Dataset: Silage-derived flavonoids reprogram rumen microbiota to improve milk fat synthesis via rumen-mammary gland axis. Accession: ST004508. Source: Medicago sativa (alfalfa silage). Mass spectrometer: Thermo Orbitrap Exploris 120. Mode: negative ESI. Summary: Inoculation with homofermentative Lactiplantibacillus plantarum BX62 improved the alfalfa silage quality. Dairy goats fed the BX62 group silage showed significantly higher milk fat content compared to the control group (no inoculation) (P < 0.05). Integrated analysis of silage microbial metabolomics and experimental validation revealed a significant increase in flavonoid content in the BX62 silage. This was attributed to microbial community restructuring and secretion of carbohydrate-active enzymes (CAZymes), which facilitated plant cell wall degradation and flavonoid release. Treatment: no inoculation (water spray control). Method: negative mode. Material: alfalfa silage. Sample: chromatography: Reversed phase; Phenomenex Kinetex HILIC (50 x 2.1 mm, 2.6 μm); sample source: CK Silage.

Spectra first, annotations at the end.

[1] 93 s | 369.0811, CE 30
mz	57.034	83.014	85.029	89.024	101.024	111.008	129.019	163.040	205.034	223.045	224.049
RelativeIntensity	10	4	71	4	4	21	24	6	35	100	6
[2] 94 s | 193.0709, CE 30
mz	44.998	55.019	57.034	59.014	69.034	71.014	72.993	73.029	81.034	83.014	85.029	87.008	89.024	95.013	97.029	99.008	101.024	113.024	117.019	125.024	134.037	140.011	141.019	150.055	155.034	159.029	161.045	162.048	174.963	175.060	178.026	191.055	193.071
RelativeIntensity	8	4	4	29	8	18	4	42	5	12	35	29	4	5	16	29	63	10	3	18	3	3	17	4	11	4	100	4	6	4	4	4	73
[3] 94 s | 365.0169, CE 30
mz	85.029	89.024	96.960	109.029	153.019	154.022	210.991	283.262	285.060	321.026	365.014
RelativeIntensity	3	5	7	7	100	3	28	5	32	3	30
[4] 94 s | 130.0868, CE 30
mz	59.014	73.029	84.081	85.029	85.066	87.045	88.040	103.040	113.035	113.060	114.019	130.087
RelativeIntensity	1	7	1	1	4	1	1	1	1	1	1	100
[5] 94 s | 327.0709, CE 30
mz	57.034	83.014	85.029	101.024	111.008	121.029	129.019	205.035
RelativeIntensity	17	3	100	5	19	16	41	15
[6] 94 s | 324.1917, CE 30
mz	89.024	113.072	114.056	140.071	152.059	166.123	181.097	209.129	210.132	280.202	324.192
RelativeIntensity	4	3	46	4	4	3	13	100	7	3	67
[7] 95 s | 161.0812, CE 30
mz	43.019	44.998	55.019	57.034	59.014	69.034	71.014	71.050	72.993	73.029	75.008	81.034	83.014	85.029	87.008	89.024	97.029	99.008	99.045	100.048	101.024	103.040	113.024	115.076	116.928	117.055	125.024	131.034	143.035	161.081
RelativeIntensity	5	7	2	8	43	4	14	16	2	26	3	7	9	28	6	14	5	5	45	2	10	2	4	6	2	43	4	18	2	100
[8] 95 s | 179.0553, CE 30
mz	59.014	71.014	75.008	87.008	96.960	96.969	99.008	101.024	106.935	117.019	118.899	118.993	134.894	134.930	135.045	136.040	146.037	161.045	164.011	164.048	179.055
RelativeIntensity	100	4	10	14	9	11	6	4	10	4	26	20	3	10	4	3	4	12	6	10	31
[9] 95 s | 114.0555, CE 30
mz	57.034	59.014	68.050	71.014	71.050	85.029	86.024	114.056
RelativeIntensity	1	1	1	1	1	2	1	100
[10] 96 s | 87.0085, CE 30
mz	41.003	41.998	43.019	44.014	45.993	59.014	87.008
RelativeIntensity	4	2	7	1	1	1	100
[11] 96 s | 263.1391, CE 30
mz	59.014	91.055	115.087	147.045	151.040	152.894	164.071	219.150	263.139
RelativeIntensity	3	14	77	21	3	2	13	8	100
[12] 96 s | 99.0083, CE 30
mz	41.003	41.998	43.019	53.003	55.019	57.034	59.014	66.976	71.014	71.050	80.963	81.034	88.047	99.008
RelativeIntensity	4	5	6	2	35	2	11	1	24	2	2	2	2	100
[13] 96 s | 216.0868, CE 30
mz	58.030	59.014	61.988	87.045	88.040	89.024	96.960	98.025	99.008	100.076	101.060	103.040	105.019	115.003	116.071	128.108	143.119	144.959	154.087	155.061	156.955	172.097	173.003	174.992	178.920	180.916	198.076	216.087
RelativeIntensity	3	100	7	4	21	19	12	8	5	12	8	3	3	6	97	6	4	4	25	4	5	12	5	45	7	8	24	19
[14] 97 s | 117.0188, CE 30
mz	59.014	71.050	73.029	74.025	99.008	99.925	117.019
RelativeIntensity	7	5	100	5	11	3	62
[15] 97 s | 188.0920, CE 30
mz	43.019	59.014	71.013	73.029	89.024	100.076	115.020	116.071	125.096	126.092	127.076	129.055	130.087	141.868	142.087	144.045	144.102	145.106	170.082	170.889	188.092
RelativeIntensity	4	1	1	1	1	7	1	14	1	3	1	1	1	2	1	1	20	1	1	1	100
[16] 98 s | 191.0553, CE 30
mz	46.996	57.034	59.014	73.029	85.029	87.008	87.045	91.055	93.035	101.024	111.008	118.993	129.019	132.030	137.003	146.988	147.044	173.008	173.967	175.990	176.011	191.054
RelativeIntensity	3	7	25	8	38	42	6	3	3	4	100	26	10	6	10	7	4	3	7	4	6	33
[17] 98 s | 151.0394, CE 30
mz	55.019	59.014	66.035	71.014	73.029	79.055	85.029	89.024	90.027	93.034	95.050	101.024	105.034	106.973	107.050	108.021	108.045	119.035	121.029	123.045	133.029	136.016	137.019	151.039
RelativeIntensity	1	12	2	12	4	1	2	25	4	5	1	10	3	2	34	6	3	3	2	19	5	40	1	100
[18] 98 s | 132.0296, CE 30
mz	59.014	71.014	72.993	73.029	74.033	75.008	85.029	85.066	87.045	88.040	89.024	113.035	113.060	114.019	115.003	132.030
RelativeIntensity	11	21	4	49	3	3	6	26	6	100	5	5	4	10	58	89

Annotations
1 (369.0811): Level 3: related to the [M-H]- ion of Coumaroyl + C6H9O8, O=C(C=Cc1ccc(O)cc1)OC(C(=O)O)C(O)C(O)C(O)C(=O)O, with +CH2 (+14.0157 Da). Likely C16H18O10, observed as [M-H]-. Treat the relationship as a lead only.
Peak formulas, by exact mass: 223.045 = C7H11O8-; 205.034 = C7H9O7-; 163.040 = C9H7O3-; 129.019 = C5H5O4-; 85.029 = C4H5O2-
2 (193.0709): Tentative: Quebrachitol (C7H14O6, [M-H]-), COC1C(O)C(O)C(O)C(O)C1O, or a close isomer. No standard was run, so an isomer is possible. Belongs to Organic oxygen compounds / Organooxygen compounds.
Peak formulas, by exact mass: 193.071 = precursor; 175.060 = C7H11O5-; 161.045 = C6H9O5-; 159.029 = C6H7O5-; 141.019 = C6H5O4-; 125.024 = C6H5O3-; 113.024 = C5H5O3-; 101.024 = C4H5O3-; 99.008 = C4H3O3-; 97.029 = C5H5O2-; 95.013 = C5H3O2-; 87.008 = C3H3O3-; 85.029 = C4H5O2-; 83.014 = C4H3O2-; 81.034 = C5H5O-; 73.029 = C3H5O2-; 72.993 = C2HO3-; 71.014 = C3H3O2-; 69.034 = C4H5O-; 59.014 = C2H3O2-; 57.034 = C3H5O-; 55.019 = C3H3O-
3 (365.0169): The ion is C12H13O11S-.
Peak formulas, by exact mass: 365.014 = precursor; 285.060 = C12H13O8-; 210.991 = C5H7O7S-; 153.019 = C7H5O4-; 109.029 = C6H5O2-; 96.960 = HO4S-; 89.024 = C3H5O3-
4 (130.0868): The ion is C6H12NO2-. Likely class: Carboxylic acids and derivatives.
Peak formulas, by exact mass: 130.087 = precursor; 113.060 = C6H9O2-; 88.040 = C3H6NO2-; 87.045 = C4H7O2-; 85.066 = C5H9O-; 85.029 = C4H5O2-; 84.081 = C5H10N-; 73.029 = C3H5O2-; 59.014 = C2H3O2-
5 (327.0709): C14H15O9-; most likely C14H16O9 as [M-H]-. No structure assigned.
Peak formulas, by exact mass: 205.035 = C7H9O7-; 129.019 = C5H5O4-; 121.029 = C7H5O2-; 111.008 = C5H3O3-; 101.024 = C4H5O3-; 85.029 = C4H5O2-; 57.034 = C3H5O-
6 (324.1917): Level 3: related to the [M-H]- ion of Val-pro-pro, CC(C)C(N)C(=O)N1CCCC1C(=O)N1CCCC1C(=O)O, with +CH2 (+14.0157 Da). That gives C16H27N3O4 ([M-H]-). Suggests one more CH2 (methylated form or homolog). The link is tentative.
Peak formulas, by exact mass: 324.192 = precursor; 280.202 = C15H26N3O2-; 209.129 = C11H17N2O2-; 181.097 = C9H13N2O2-; 166.123 = C10H16NO-; 140.071 = C7H10NO2-; 114.056 = C5H8NO2-
7 (161.0812): The ion is C7H13O4-.
Peak formulas, by exact mass: 161.081 = precursor; 131.034 = C5H7O4-; 117.055 = C5H9O3-; 115.076 = C6H11O2-; 113.024 = C5H5O3-; 103.040 = C4H7O3-; 101.024 = C4H5O3-; 99.045 = C5H7O2-; 99.008 = C4H3O3-; 97.029 = C5H5O2-; 89.024 = C3H5O3-; 87.008 = C3H3O3-; 85.029 = C4H5O2-; 83.014 = C4H3O2-; 81.034 = C5H5O-; 75.008 = C2H3O3-; 73.029 = C3H5O2-; 72.993 = C2HO3-; 71.050 = C4H7O-; 71.014 = C3H3O2-; 69.034 = C4H5O-; 59.014 = C2H3O2-; 57.034 = C3H5O-; 55.019 = C3H3O-; 44.998 = CHO2-; 43.019 = C2H3O-
8 (179.0553): The ion is C6H11O6-.
Peak formulas, by exact mass: 179.055 = precursor; 161.045 = C6H9O5-; 99.008 = C4H3O3-; 87.008 = C3H3O3-; 75.008 = C2H3O3-; 59.014 = C2H3O2-
9 (114.0555): The ion is C5H8NO2-. Likely class: Carboxylic acids and derivatives.
Peak formulas, by exact mass: 114.056 = precursor; 86.024 = C3H4NO2-; 85.029 = C4H5O2-; 71.050 = C4H7O-; 71.014 = C3H3O2-; 68.050 = C4H6N-; 59.014 = C2H3O2-; 57.034 = C3H5O-
10 (87.0085): The ion is C3H3O3-.
Peak formulas, by exact mass: 87.008 = precursor; 59.014 = C2H3O2-; 43.019 = C2H3O-; 41.003 = C2HO-
11 (263.1391): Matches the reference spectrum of Valylphenylalanine. Formula C14H20N2O3, ion [M-H]-, structure CC(C)C(N)C(=O)NC(Cc1ccccc1)C(=O)O. Compound class: Carboxylic acids and derivatives.
Peak formulas, by exact mass: 263.139 = precursor; 219.150 = C13H19N2O-; 164.071 = C9H10NO2- (piece *NC(Cc1ccccc1)C(=O)O); 147.045 = C9H7O2- (piece *C(Cc1ccccc1)C(=O)O); 115.087 = C5H11N2O- (piece *NC(=O)C(N)C(C)C); 91.055 = C7H7- (piece *Cc1ccccc1)
12 (99.0083): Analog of 4-Ethoxy-4-oxobut-2-enoic acid (CCOC(=O)C=CC(=O)O); mass difference -44.0262, -C2H4O. So [M-H]- of C4H4O3. The link is tentative.
Peak formulas, by exact mass: 99.008 = precursor; 71.014 = C3H3O2-; 55.019 = C3H3O-; 53.003 = C3HO-; 43.019 = C2H3O-; 41.003 = C2HO-
13 (216.0868): C9H14NO5-; most likely C9H15NO5 as [M-H]-. No structure assigned. Likely class: Carboxylic acids and derivatives.
Peak formulas, by exact mass: 216.087 = precursor; 198.076 = C9H12NO4-; 172.097 = C8H14NO3-; 154.087 = C8H12NO2-; 128.108 = C7H14NO-; 116.071 = C5H10NO2-; 115.003 = C4H3O4-; 101.060 = C5H9O2-; 100.076 = C5H10NO-; 99.008 = C4H3O3-; 98.025 = C4H4NO2-; 89.024 = C3H5O3-; 88.040 = C3H6NO2-; 59.014 = C2H3O2-
Candidates for C9H15NO5 [M-H]-, with the chance of each: 2-(3-carboxypropanoylamino)-3-methylbutanoic acid, CC(C)C(NC(=O)CCC(=O)O)C(=O)O 0.40; N-(3-carboxypropanoyl)-norvaline, CCCC(NC(=O)CCC(=O)O)C(=O)O 0.03; none of these 0.57
14 (117.0188): The ion is C4H5O4-.
Peak formulas, by exact mass: 117.019 = precursor; 99.008 = C4H3O3-; 73.029 = C3H5O2-; 59.014 = C2H3O2-
15 (188.0920): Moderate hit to N-Lactoyl-valine (N-Lac-Val), CC(O)C(O)=NC(C(=O)O)C(C)C; C8H15NO4 as [M-H]-. The formula is firmer than the structure. Class: Organic acids and derivatives / Carboxylic acids and derivatives.
Peak formulas, by exact mass: 188.092 = precursor; 170.082 = C8H12NO3-; 144.102 = C7H14NO2-; 142.087 = C7H12NO2-; 126.092 = C7H12NO-; 116.071 = C5H10NO2-; 100.076 = C5H10NO-; 71.013 = C3H3O2-
16 (191.0553): The ion is C7H11O6-.
Peak formulas, by exact mass: 191.054 = precursor; 129.019 = C5H5O4-; 111.008 = C5H3O3-; 87.045 = C4H7O2-; 87.008 = C3H3O3-; 85.029 = C4H5O2-; 73.029 = C3H5O2-; 59.014 = C2H3O2-; 57.034 = C3H5O-
17 (151.0394): The ion is C8H7O3-.
Peak formulas, by exact mass: 151.039 = precursor; 136.016 = C7H4O3-•; 133.029 = C8H5O2-; 123.045 = C7H7O2-; 121.029 = C7H5O2-; 108.021 = C6H4O2-•; 107.050 = C7H7O-; 105.034 = C7H5O-; 101.024 = C4H5O3-; 93.034 = C6H5O-; 85.029 = C4H5O2-; 71.014 = C3H3O2-; 59.014 = C2H3O2-
18 (132.0296): The ion is C4H6NO4-.
Peak formulas, by exact mass: 132.030 = precursor; 115.003 = C4H3O4-; 114.019 = C4H4NO3-; 89.024 = C3H5O3-; 88.040 = C3H6NO2-; 73.029 = C3H5O2-; 72.993 = C2HO3-; 71.014 = C3H3O2-; 59.014 = C2H3O2-
